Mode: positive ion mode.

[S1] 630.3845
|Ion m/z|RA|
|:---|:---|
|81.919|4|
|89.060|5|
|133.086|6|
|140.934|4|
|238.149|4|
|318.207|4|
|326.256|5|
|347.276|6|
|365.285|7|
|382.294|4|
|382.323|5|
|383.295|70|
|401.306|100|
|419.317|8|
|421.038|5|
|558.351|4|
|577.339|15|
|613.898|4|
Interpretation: Ion C32H56NO11+, likely [M+NH4]+ of C32H52O11; structure open. Class: Steroids and steroid derivatives. Energy setting: 20.

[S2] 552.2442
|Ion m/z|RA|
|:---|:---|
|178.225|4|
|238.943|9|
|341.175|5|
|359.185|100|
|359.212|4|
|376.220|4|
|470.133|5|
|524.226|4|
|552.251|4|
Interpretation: Ion C27H38NO11+, likely [M+NH4]+ of C27H34O11; structure open. Energy setting: 15.

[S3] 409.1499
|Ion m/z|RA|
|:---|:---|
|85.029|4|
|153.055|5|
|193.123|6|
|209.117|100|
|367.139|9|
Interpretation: Ion formula probably C20H25O9+. This ion alone may not settle the call. Energy setting: 40.

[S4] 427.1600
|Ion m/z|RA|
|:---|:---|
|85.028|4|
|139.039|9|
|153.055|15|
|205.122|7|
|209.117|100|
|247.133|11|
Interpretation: Ion formula C20H27O10+; adduct and structure open. Energy setting: 50.

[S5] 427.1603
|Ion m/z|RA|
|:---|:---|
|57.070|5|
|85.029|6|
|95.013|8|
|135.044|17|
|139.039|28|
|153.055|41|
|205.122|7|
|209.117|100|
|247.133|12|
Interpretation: Assigned ions: 209.117 C12H17O3+, 153.055 C8H9O3+. Ion C20H27O10+, likely [M+H]+ of C20H26O10; structure open. Energy setting: 60.

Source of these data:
Source given for the study: Homo sapiens
Project: Recurrent unidentified spectra of human urine (consensus spectra)
